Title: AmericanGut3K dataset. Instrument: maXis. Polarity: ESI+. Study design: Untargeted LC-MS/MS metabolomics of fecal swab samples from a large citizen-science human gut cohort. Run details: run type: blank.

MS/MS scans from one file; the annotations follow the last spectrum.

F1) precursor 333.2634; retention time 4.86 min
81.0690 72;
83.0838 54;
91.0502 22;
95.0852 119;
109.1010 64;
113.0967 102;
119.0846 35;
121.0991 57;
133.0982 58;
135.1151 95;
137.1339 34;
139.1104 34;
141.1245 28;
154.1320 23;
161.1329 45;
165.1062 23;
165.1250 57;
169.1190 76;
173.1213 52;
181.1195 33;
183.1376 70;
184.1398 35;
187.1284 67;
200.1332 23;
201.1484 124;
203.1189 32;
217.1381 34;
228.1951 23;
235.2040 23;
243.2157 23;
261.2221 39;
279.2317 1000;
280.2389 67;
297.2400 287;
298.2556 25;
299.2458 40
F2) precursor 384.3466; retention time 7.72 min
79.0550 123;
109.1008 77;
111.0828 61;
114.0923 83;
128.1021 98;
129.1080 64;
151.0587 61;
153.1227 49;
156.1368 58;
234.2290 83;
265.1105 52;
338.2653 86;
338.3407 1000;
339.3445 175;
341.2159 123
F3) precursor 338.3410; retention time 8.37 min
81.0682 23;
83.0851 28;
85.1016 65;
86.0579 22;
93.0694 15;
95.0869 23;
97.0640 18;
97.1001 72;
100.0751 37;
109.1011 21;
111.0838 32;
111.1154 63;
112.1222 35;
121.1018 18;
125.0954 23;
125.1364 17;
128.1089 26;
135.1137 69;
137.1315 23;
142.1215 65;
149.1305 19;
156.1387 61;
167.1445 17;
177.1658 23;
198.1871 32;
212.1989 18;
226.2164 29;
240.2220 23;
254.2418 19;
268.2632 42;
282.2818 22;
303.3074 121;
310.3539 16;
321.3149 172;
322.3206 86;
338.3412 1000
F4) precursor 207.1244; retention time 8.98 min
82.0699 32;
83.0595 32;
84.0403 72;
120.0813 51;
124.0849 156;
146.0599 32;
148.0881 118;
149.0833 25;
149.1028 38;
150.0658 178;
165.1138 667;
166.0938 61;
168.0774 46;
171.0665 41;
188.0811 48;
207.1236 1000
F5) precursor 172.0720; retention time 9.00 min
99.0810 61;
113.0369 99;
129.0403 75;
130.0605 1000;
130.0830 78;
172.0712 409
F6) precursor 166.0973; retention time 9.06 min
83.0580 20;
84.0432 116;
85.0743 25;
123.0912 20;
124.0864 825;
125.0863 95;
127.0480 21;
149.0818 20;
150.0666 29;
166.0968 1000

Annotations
F1 (333.2634): Ion C18H37O5+, likely [M+H]+ of C18H36O5; structure open. Class: Fatty Acyls. Confidence 0.95.
Candidates for C18H36O5 [M+H]+, with the chance of each: 10,11,12-trihydroxyoctadecanoic acid, CCCCCCC(O)C(O)C(O)CCCCCCCCC(=O)O 0.09 | 9,11,12-trihydroxyoctadecanoic acid, CCCCCCC(O)C(O)CC(O)CCCCCCCC(=O)O 0.04 | 9,10,12-trihydroxyoctadecanoic acid, CCCCCCC(O)CC(O)C(O)CCCCCCCC(=O)O 0.04 | Isophloionolic acid, O=C(O)CCCCCCCC(O)C(O)CCCCCCCCO 0.03 | none of these 0.80
Peak formulas, by exact mass: 81.0690: C6H9+ | 95.0852: C7H11+ | 109.1010: C8H13+ | 113.0967: C7H13O+ | 161.1329: C12H17+ (loss of C6H20O5) | 183.1376: C11H19O2+ (loss of C7H18O3) | 201.1484: C11H21O3+ (loss of C7H16O2) | 279.2317: C18H31O2+ (loss of 3 H2O) | 297.2400: C18H33O3+ (loss of 2 H2O)
F2 (384.3466): Ion formula C23H46NO3+; adduct and structure open. Confidence 0.99.
Peak formulas, by exact mass: 79.0550: C6H7+ | 109.1008: C8H13+ | 338.3407: C22H44NO+ (loss of CH2O2)
F3 (338.3410): Ion C22H44NO+, likely [M+H]+ of C22H43NO; structure open. Class: Fatty Acyls.
Peak formulas, by exact mass: 83.0851: C6H11+ | 85.1016: C6H13+ | 93.0694: C7H9+ | 97.0640: C6H9O+ | 97.1001: C7H13+ | 100.0751: C5H10NO+ | 109.1011: C8H13+ | 121.1018: C9H13+ | 125.0954: C8H13O+ | 137.1315: C10H17+ | 142.1215: C8H16NO+ (loss of C14H28) | 156.1387: C9H18NO+ (loss of C13H26) | 226.2164: C14H28NO+ (loss of C8H16) | 268.2632: C17H34NO+ (loss of C5H10) | 321.3149: C22H41O+ (loss of NH3) | 338.3412: C22H44NO+ precursor
F4 (207.1244): Ion C10H15N4O+, likely [M+H]+ of C10H14N4O; structure open.
Peak formulas, by exact mass: 83.0595: C4H7N2+ (loss of C6H8N2O) | 120.0813: C8H10N+ (loss of C2H5N3O) | 146.0599: C9H8NO+ (loss of CH7N3) | 150.0658: C7H8N3O+ (loss of C3H7N) | 165.1138: C8H13N4+ (loss of C2H2O) | 207.1236: C10H15N4O+ precursor
F5 (172.0720): Ion C6H10N3O3+, likely [M+H]+ of C6H9N3O3; structure open.
Peak formulas, by exact mass: 130.0605: C4H8N3O2+ (loss of C2H2O) | 172.0712: C6H10N3O3+ precursor
F6 (166.0973): Ion C8H12N3O+, likely [M+H]+ of C8H11N3O; structure open. Confidence 0.97.
Candidates for C8H11N3O [M+H]+, with the chance of each: N-(2,5-dimethylpyrimidin-4-yl)acetamide, CC(=O)Nc1nc(C)ncc1C (in silico) 0.08 | N-(2,6-dimethylpyrimidin-4-yl)acetamide, CC(=O)Nc1cc(C)nc(C)n1 (in silico) 0.06 | N-(4,6-dimethylpyrimidin-2-yl)acetamide, CC(=O)Nc1nc(C)cc(C)n1 0.06 | none of these 0.80
Peak formulas, by exact mass: 84.0432: C4H6NO+ (loss of C4H6N2) | 124.0864: C6H10N3+ (loss of C2H2O) | 166.0968: C8H12N3O+ precursor
